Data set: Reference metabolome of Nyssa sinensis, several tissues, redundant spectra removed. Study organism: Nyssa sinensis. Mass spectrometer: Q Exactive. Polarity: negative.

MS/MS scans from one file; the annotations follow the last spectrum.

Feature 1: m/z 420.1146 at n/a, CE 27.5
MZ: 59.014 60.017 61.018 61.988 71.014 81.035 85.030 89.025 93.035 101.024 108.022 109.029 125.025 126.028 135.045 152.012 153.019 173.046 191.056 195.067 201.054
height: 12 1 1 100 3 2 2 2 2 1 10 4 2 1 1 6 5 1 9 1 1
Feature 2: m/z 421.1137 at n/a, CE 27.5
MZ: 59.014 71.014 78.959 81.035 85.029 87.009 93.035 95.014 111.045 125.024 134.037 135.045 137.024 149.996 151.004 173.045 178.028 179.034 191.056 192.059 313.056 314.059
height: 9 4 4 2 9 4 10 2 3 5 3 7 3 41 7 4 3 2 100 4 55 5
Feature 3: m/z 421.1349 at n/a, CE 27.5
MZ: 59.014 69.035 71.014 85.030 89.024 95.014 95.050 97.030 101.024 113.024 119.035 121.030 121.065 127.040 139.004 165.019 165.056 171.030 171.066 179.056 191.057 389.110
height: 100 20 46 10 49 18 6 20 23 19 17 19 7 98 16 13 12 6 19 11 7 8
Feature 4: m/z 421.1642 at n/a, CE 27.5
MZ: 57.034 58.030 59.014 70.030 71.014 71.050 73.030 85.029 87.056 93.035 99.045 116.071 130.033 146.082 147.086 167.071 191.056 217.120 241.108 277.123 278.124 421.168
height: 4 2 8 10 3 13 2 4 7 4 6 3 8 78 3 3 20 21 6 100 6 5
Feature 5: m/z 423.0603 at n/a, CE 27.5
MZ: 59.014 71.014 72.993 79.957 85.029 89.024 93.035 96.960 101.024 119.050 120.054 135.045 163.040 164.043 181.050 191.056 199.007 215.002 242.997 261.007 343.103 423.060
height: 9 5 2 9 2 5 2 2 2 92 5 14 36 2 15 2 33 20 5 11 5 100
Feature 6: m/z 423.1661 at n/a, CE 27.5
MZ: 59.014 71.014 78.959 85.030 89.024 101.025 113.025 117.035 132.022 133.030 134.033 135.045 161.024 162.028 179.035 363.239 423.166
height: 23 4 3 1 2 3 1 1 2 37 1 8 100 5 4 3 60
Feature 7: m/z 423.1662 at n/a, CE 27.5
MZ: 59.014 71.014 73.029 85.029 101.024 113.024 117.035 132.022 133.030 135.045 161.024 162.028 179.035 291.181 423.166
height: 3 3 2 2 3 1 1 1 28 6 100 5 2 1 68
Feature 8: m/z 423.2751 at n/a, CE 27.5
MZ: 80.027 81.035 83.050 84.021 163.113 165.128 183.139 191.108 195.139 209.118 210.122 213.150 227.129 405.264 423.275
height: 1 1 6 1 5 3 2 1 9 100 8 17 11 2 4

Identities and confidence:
1 (420.1146): Level 4: C16H22NO12-.
Peak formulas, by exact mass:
191.056 = C7H11O6-
153.019 = C7H5O4-
108.022 = C6H4O2-•
59.014 = C2H3O2-
2 (421.1137): Best ion formula, uncertain: C20H21O10-.
Peak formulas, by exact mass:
313.056 = C13H13O9-
191.056 = C7H11O6-
135.045 = C8H7O2-
125.024 = C6H5O3-
93.035 = C6H5O-
85.029 = C4H5O2-
71.014 = C3H3O2-
59.014 = C2H3O2-
3 (421.1349): Level 3: related to the [M-H]- ion of Diderroside, COC(=O)C1=COC(OC2OC(CO)C(O)C(O)C2O)C(C(C)OC(C)=O)C1CC(=O)O, with -C2H2O (-42.0106 Da). Formula C17H26O12, [M-H]-. The link is tentative.
Peak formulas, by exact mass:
179.056 = C6H11O6-
171.030 = C7H7O5-
165.056 = C9H9O3-
127.040 = C6H7O3-
121.030 = C7H5O2-
119.035 = C4H7O4-
113.024 = C5H5O3-
101.024 = C4H5O3-
97.030 = C5H5O2-
95.050 = C6H7O-
95.014 = C5H3O2-
89.024 = C3H5O3-
85.030 = C4H5O2-
71.014 = C3H3O2-
69.035 = C4H5O-
59.014 = C2H3O2-
4 (421.1642): Ion C17H29N2O8S-, likely [M-H]- of C17H30N2O8S; structure open.
Peak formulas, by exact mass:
421.168 = C17H29N2O8S- (precursor)
277.123 = C11H21N2O4S-
241.108 = C12H17O5-
217.120 = C9H17N2O4-
191.056 = C7H11O6-
146.082 = C6H12NO3-
130.033 = C5H8NOS-
99.045 = C5H7O2-
87.056 = C3H7N2O-
85.029 = C4H5O2-
71.050 = C4H7O-
70.030 = C3H4NO-
59.014 = C2H3O2-
Candidates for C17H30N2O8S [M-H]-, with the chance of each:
COC(=O)CC(SCCNC(=O)CCNC(=O)C(O)C(C)(C)CO)C(=O)OC: 8%
CC(C)(CO)C(O)C(=O)NCCC(=O)NCCSC(=O)CC(O)CCC(=O)O: 4%
something else: 88%
5 (423.0603): Ion C15H19O12S-, likely [M-H]- of C15H20O12S; structure open.
Peak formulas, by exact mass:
423.060 = C15H19O12S- (precursor)
261.007 = C9H9O7S-
242.997 = C9H7O6S-
215.002 = C8H7O5S-
199.007 = C8H7O4S-
181.050 = C9H9O4-
163.040 = C9H7O3-
135.045 = C8H7O2-
119.050 = C8H7O-
89.024 = C3H5O3-
71.014 = C3H3O2-
59.014 = C2H3O2-
Candidates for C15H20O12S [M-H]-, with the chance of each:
O=C(O)C(Cc1ccc(OS(=O)(=O)O)cc1)OC1OC(CO)C(O)C(O)C1O (in silico): 10%
O=C(OC1OC(CO)C(O)C(O)C1O)C(O)Cc1ccc(OS(=O)(=O)O)cc1 (in silico): 6%
something else: 84%
6 (423.1661): Ion C21H27O9-, likely [M-H]- of C21H28O9; structure open.
Peak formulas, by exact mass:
423.166 = C21H27O9- (precursor)
161.024 = C9H5O3-
135.045 = C8H7O2-
133.030 = C8H5O2-
71.014 = C3H3O2-
59.014 = C2H3O2-
7 (423.1662): Ion C21H27O9-, likely [M-H]- of C21H28O9; structure open.
Peak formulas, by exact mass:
423.166 = C21H27O9- (precursor)
161.024 = C9H5O3-
135.045 = C8H7O2-
133.030 = C8H5O2-
8 (423.2751): Ion C24H39O6-, likely [M-H]- of C24H40O6; structure open.
Peak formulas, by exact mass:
423.275 = C24H39O6- (precursor)
227.129 = C12H19O4-
213.150 = C12H21O3-
209.118 = C12H17O3-
195.139 = C12H19O2-
163.113 = C11H15O-
83.050 = C5H7O-
